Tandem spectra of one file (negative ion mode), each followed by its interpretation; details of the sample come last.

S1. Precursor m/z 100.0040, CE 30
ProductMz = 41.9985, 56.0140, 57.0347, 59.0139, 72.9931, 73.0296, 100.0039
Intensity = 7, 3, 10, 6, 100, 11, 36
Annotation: C3H2NO3-; most likely C3H3NO3 as [M-H]-. No structure assigned. Eluted at 0.2 min.
Assigned peaks: m/z 41.9985 CNO- (C2H2O2 lost); m/z 72.9931 C2HO3- (HCN lost); m/z 100.0039 C3H2NO3- precursor
Candidates for C3H3NO3 [M-H]-, with the chance of each: 2-cyano-2-hydroxyacetic acid, N#CC(O)C(=O)O (in silico) (0.15); [C-]#[N+]C(O)C(=O)O (in silico) (0.05); other (0.80)

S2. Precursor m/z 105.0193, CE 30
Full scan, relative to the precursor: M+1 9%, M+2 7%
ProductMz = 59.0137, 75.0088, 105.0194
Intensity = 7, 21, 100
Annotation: Composition C3H5O4-; not identified further. Eluted at 0.3 min.
Assigned peaks: m/z 59.0137 C2H3O2- (CH2O2 lost); m/z 75.0088 C2H3O3- (CH2O lost); m/z 105.0194 C3H5O4- precursor

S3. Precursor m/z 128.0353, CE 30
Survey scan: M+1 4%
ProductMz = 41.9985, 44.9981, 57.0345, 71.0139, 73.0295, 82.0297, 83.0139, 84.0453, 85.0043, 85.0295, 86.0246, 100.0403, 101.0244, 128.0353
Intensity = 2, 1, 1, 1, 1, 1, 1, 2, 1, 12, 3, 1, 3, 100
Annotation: Composition C5H6NO3-; not identified further. Eluted at 0.3 min.
Assigned peaks: m/z 41.9985 CNO- (C4H6O2 lost); m/z 44.9981 CHO2- (C4H5NO lost); m/z 57.0345 C3H5O- (C2HNO2 lost); m/z 71.0139 C3H3O2- (C2H3NO lost); m/z 73.0295 C3H5O2- (C2HNO lost); m/z 82.0297 C4H4NO- (CH2O2 lost); m/z 83.0139 C4H3O2- (CH3NO lost); m/z 84.0453 C4H6NO- (CO2 lost); m/z 85.0295 C4H5O2- (HNCO lost); m/z 86.0246 C3H4NO2- (C2H2O lost); m/z 100.0403 C4H6NO2- (CO lost); m/z 101.0244 C4H5O3- (HCN lost); m/z 128.0353 C5H6NO3- precursor

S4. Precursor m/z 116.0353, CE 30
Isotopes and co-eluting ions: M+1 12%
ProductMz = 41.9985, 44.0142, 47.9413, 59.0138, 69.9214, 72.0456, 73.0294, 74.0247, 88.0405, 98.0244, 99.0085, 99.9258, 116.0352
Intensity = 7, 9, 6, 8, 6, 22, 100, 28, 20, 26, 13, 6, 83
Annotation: C4H6NO3-; most likely C4H7NO3 as [M-H]-. No structure assigned. Eluted at 0.1 min.
Assigned peaks: m/z 41.9985 CNO- (C3H6O2 lost); m/z 44.0142 CH2NO- (C3H4O2 lost); m/z 59.0138 C2H3O2- (C2H3NO lost); m/z 72.0456 C3H6NO- (CO2 lost); m/z 73.0294 C3H5O2- (HNCO lost); m/z 74.0247 C2H4NO2- (C2H2O lost); m/z 88.0405 C3H6NO2- (CO lost); m/z 98.0244 C4H4NO2- (H2O lost); m/z 99.0085 C4H3O3- (NH3 lost); m/z 116.0352 C4H6NO3- precursor
Candidates for C4H7NO3 [M-H]-, with the chance of each: Succinamic acid, NC(=O)CCC(=O)O (0.10); other (0.90)

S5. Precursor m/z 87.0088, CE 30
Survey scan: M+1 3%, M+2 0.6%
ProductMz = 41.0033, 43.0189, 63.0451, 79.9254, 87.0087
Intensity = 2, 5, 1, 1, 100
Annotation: Composition C3H3O3-; not identified further. Eluted at 0.3 min.
Assigned peaks: m/z 41.0033 C2HO- (CH2O2 lost); m/z 43.0189 C2H3O- (CO2 lost); m/z 87.0087 C3H3O3- precursor

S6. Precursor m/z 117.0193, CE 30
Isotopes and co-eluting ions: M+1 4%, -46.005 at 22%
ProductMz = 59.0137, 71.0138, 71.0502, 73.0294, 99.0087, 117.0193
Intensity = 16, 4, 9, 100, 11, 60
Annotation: Composition C4H5O4-; not identified further. Eluted at 0.1 min.
Assigned peaks: m/z 59.0137 C2H3O2- (C2H2O2 lost); m/z 71.0138 C3H3O2- (CH2O2 lost); m/z 73.0294 C3H5O2- (CO2 lost); m/z 99.0087 C4H3O3- (H2O lost); m/z 117.0193 C4H5O4- precursor

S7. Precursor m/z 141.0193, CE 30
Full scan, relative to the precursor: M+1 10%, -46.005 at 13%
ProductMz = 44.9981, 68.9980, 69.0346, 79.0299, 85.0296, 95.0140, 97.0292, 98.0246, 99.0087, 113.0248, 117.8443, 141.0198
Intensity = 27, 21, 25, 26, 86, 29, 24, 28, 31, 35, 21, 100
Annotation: Composition C6H5O4-; not identified further. Eluted at 0.4 min.
Assigned peaks: m/z 44.9981 CHO2- (C5H4O2 lost); m/z 68.9980 C3HO2- (C3H4O2 lost); m/z 69.0346 C4H5O- (C2O3 lost); m/z 85.0296 C4H5O2- (C2O2 lost); m/z 95.0140 C5H3O2- (CH2O2 lost); m/z 97.0292 C5H5O2- (CO2 lost); m/z 99.0087 C4H3O3- (C2H2O lost); m/z 113.0248 C5H5O3- (CO lost); m/z 141.0198 C6H5O4- precursor

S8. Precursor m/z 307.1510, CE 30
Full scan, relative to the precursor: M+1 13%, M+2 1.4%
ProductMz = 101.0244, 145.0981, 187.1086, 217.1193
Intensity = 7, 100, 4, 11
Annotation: Composition C12H23N2O7-; not identified further. Likely class: Carboxylic acids and derivatives. Eluted at 0.5 min.
Assigned peaks: m/z 101.0244 C4H5O3-; m/z 145.0981 C6H13N2O2-; m/z 217.1193 C9H17N2O4- (C3H6O3 lost)

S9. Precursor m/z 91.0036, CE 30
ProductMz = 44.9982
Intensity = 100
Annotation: Composition C2H3O4-; not identified further. Eluted at 0.5 min.
Assigned peaks: m/z 44.9982 CHO2- (CH2O2 lost)

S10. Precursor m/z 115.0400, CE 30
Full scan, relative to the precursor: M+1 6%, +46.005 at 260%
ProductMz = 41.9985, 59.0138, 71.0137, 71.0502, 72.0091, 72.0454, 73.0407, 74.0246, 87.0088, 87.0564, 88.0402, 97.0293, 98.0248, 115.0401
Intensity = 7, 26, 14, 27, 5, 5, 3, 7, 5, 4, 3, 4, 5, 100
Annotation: Composition C5H7O3-; not identified further. Eluted at 0.2 min.
Assigned peaks: m/z 59.0138 C2H3O2- (C3H4O lost); m/z 71.0137 C3H3O2- (C2H4O lost); m/z 71.0502 C4H7O- (CO2 lost); m/z 87.0088 C3H3O3- (C2H4 lost); m/z 97.0293 C5H5O2- (H2O lost); m/z 115.0401 C5H7O3- precursor

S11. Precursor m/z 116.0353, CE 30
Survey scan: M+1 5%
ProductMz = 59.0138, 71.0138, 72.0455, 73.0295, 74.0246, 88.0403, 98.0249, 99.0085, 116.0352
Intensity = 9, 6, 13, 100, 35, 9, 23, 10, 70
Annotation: C4H6NO3-; most likely C4H7NO3 as [M-H]-. No structure assigned. Eluted at 0.4 min.
Assigned peaks: m/z 59.0138 C2H3O2- (C2H3NO lost); m/z 71.0138 C3H3O2- (CH3NO lost); m/z 72.0455 C3H6NO- (CO2 lost); m/z 73.0295 C3H5O2- (HNCO lost); m/z 74.0246 C2H4NO2- (C2H2O lost); m/z 88.0403 C3H6NO2- (CO lost); m/z 98.0249 C4H4NO2- (H2O lost); m/z 99.0085 C4H3O3- (NH3 lost); m/z 116.0352 C4H6NO3- precursor
Candidates for C4H7NO3 [M-H]-, with the chance of each: Succinamic acid, NC(=O)CCC(=O)O (0.10); other (0.90)

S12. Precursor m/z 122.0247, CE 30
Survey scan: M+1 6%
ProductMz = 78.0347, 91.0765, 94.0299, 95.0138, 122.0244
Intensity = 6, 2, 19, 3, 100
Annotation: C6H4NO2-; most likely C6H5NO2 as [M-H]-. No structure assigned. Eluted at 0.2 min.
Assigned peaks: m/z 78.0347 C5H4N- (CO2 lost); m/z 94.0299 C5H4NO- (CO lost); m/z 95.0138 C5H3O2- (HCN lost); m/z 122.0244 C6H4NO2- precursor
Candidates for C6H5NO2 [M-H]-, with the chance of each: O=C1C=CC(=NO)C=C1 (0.18); 2-hydroxy-4-iminocyclohexa-2,5-dien-1-one, N=C1C=CC(=O)C(O)=C1 (0.09); nicotinic acid, O=C(O)c1cccnc1 (0.06); 5-iminocyclohex-2-ene-1,4-dione, N=C1CC(=O)C=CC1=O (0.03); other (0.64)

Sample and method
Source: Lacticaseibacillus casei
MS platform: Thermo Orbitrap Exploris 120
Study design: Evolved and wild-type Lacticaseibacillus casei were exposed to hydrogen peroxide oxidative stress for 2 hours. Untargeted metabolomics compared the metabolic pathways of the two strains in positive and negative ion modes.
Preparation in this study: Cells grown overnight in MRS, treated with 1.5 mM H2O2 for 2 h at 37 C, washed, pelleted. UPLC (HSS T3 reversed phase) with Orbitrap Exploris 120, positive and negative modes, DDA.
Dose: 1.5 mM
Medium: MRS
Material: bacterial cells
Genotype: wild type
Treatment: hydrogen peroxide oxidative stress
Time: 2 hours
Method: negative ion mode, reversed phase
Project: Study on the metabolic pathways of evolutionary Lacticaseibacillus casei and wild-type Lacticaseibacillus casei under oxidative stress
